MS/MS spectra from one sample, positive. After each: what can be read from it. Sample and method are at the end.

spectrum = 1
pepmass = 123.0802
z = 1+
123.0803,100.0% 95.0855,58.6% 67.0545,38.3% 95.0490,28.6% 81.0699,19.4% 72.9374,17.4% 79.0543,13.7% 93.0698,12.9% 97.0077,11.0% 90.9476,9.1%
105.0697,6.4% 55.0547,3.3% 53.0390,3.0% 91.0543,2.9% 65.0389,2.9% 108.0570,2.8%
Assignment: Ion formula C8H11O+; adduct and structure open. Estimated probability 1.00. RT 1.2 min.
Peak assignments: 53.0390 C4H5+; 55.0547 C4H7+; 65.0389 C5H5+; 67.0545 C5H7+; 79.0543 C6H7+; 81.0699 C6H9+; 91.0543 C7H7+; 93.0698 C7H9+; 95.0490 C6H7O+; 95.0855 C7H11+; 105.0697 C8H9+; 123.0803 precursor

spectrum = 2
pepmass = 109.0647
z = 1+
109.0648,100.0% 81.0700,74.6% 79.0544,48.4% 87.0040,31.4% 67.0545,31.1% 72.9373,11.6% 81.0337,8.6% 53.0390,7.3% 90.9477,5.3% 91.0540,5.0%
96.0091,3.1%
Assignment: Ion formula C7H9O+; adduct and structure open. Estimated probability 1.00. RT 1.2 min.
Ranked candidates for C7H8O [M+H]+: Benzyl alcohol, OCc1ccccc1 0.06; 2-propenylfuran, CC=Cc1ccco1 0.04; something else 0.90
Peak assignments: 53.0390 C4H5+; 67.0545 C5H7+; 79.0544 C6H7+; 81.0337 C5H5O+; 81.0700 C6H9+; 91.0540 C7H7+; 109.0648 precursor

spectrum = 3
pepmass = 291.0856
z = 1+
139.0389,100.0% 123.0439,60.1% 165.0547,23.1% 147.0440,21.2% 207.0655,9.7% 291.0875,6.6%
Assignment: Neutral formula C15H14O6 ([M+H]+); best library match epicatechin, SMILES Oc1cc(O)c2c(c1)OC(c1ccc(O)c(O)c1)C(O)C2. Ambiguous: 3`,4,4`,5,7-Pentahydroxyflavan (Oc1cc(O)c2c(c1)OC(c1ccc(O)c(O)c1)CC2O) fits too. RT 1.2 min.
Peak assignments: 123.0439 C7H7O2+; 139.0389 C7H7O3+; 147.0440 C9H7O2+; 165.0547 C9H9O3+; 207.0655 C11H11O4+; 291.0875 precursor

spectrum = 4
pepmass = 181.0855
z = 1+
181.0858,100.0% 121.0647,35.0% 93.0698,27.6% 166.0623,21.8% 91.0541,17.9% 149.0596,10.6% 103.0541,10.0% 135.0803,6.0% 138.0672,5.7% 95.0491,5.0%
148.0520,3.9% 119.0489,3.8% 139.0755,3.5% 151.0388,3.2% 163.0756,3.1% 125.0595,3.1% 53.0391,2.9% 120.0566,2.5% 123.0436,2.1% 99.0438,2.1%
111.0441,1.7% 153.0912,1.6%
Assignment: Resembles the [M+H-H2O]+ spectrum of Vanylglycol (COc1cc(C(O)CO)ccc1O, m/z 167.0703); the precursor differs by +CH2. (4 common, 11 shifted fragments) That gives C10H13O3+. The link is tentative. RT 1.3 min.
Peak assignments: 53.0391 C4H5+; 91.0541 C7H7+; 93.0698 C7H9+; 95.0491 C6H7O+; 103.0541 C8H7+; 111.0441 C6H7O2+; 121.0647 C8H9O+; 123.0436 C7H7O2+; 125.0595 C7H9O2+; 135.0803 C9H11O+; 138.0672 C8H10O2+•; 139.0755 C8H11O2+; 148.0520 C9H8O2+•; 149.0596 C9H9O2+; 163.0756 C10H11O2+; 181.0858 precursor

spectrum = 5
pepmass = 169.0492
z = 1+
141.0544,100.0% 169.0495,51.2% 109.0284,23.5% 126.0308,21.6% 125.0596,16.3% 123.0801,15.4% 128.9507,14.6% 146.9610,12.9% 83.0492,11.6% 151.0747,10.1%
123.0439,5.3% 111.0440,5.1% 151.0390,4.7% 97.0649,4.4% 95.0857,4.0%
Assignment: Likely formula C8H8O4 ([M+H]+, ion C8H9O4+). Estimated probability 0.80. RT 1.4 min.
Ranked candidates for C8H8O4 [M+H]+: 2,6-Dimethoxyquinone, COC1=CC(=O)C=C(OC)C1=O 0.30; 2,5-Dimethoxy-1,4-benzoquinone, COC1=CC(=O)C(OC)=CC1=O 0.17; 4,5-dimethoxycyclohexa-3,5-diene-1,2-dione, COC1=CC(=O)C(=O)C=C1OC 0.09; 3,5-dimethoxycyclohexa-3,5-diene-1,2-dione, COC1=CC(=O)C(=O)C(OC)=C1 0.05; something else 0.39
Peak assignments: 83.0492 C5H7O+; 97.0649 C6H9O+; 109.0284 C6H5O2+; 111.0440 C6H7O2+; 123.0439 C7H7O2+; 125.0596 C7H9O2+; 126.0308 C6H6O3+•; 141.0544 C7H9O3+; 151.0390 C8H7O3+; 169.0495 precursor

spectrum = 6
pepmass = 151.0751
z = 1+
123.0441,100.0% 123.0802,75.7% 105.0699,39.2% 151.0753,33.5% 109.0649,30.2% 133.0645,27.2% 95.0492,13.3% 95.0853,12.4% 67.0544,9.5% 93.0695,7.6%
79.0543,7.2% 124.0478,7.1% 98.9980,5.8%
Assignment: Ion formula C9H11O2+; adduct and structure open. Estimated probability 1.00. RT 1.4 min.
Peak assignments: 67.0544 C5H7+; 79.0543 C6H7+; 93.0695 C7H9+; 95.0492 C6H7O+; 95.0853 C7H11+; 105.0699 C8H9+; 109.0649 C7H9O+; 123.0441 C7H7O2+; 123.0802 C8H11O+; 133.0645 C9H9O+; 151.0753 precursor

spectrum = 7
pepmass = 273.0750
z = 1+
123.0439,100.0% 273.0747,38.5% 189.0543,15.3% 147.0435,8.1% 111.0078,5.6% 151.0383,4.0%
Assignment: Ion formula C15H13O5+; adduct and structure open. Estimated probability 1.00. RT 1.4 min.
Peak assignments: 111.0078 C5H3O3+; 123.0439 C7H7O2+; 147.0435 C9H7O2+; 151.0383 C8H7O3+; 189.0543 C11H9O3+; 273.0747 precursor

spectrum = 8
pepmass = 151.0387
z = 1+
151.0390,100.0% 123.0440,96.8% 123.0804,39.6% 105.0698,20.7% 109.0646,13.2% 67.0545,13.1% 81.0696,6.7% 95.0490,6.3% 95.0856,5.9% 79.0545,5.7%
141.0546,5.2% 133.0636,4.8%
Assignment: Ion formula C8H7O3+; adduct and structure open. Estimated probability 1.00. RT 1.5 min.
Ranked candidates: 2,6-bis(hydroxymethyl)cyclohexa-2,5-diene-1,4-dione, O=C1C=C(CO)C(=O)C(CO)=C1 as [M+H-H2O]+ 0.07; 4-methyl-3,6-dioxocyclohexa-1,4-diene-1-carbaldehyde, CC1=CC(=O)C(C=O)=CC1=O as [M+H]+ 0.04; 3,5-dihydroxy-4,6-dimethylcyclohexa-3,5-diene-1,2-dione, CC1=C(O)C(=O)C(=O)C(C)=C1O as [M+H-H2O]+ 0.03; something else 0.86
Peak assignments: 67.0545 C5H7+; 79.0545 C6H7+; 95.0490 C6H7O+; 123.0440 C7H7O2+; 151.0390 precursor

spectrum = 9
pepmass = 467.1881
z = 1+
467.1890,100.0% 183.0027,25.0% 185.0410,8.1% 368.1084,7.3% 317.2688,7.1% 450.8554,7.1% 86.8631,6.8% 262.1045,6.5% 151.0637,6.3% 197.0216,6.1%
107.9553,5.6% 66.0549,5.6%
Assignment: Unknown. RT 1.5 min.

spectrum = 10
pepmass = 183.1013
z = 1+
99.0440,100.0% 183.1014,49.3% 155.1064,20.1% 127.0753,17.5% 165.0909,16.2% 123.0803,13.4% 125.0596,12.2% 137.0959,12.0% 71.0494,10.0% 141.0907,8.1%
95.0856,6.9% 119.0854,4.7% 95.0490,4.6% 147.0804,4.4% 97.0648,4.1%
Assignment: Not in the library, but it fragments like 4-Hydroxy-6-methyl-2-pyrone (Cc1cc(O)cc(=O)o1) offset by +56.0626 = +C4H8. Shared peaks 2, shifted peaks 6. That gives C10H14O3 ([M+H]+). The scaffold is a hypothesis. RT 1.6 min.
Peak assignments: 71.0494 C4H7O+; 99.0440 C5H7O2+; 123.0803 C8H11O+; 125.0596 C7H9O2+; 137.0959 C9H13O+; 141.0907 C8H13O2+; 155.1064 C9H15O2+; 165.0909 C10H13O2+; 183.1014 precursor

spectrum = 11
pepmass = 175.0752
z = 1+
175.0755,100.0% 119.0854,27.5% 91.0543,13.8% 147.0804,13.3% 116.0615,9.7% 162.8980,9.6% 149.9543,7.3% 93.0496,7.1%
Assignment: Ion formula C11H11O2+; adduct and structure open. Estimated probability 0.98. RT 1.7 min.
Ranked candidates for C11H10O2 [M+H]+: 4,7-dimethyl-3H-indene-1,2-dione, Cc1ccc(C)c2c1CC(=O)C2=O 0.20; 5,7-dimethyl-1-benzofuran-3-carbaldehyde, Cc1cc(C)c2occ(C=O)c2c1 0.14; 4,7-dimethylcoumarin, Cc1ccc2c(C)cc(=O)oc2c1 0.08; something else 0.58
Peak assignments: 91.0543 C7H7+; 116.0615 C9H8+•; 119.0854 C9H11+; 147.0804 C10H11O+; 175.0755 precursor

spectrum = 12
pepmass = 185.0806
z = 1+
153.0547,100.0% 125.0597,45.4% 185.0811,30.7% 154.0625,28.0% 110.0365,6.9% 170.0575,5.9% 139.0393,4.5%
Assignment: [M+H]+ of 3,4,5-Trimethoxyphenol (C9H12O4); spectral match. COc1cc(O)cc(OC)c1OC. RT 1.9 min.
Peak assignments: 125.0597 C7H9O2+; 139.0393 C7H7O3+; 153.0547 C8H9O3+; 154.0625 C8H10O3+•; 185.0811 precursor

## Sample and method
Species: Homo sapiens
Acquired on: Q Exactive
Study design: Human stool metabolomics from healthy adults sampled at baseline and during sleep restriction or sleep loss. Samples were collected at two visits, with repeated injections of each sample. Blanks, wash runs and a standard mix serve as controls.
Sample: material: stool; treatment: baseline (normal sleep); method: C18 reverse phase, positive mode, Q Exactive; time: visit 1; extract: ethanol-water (9:1)
Study: ONR Primary - Stool
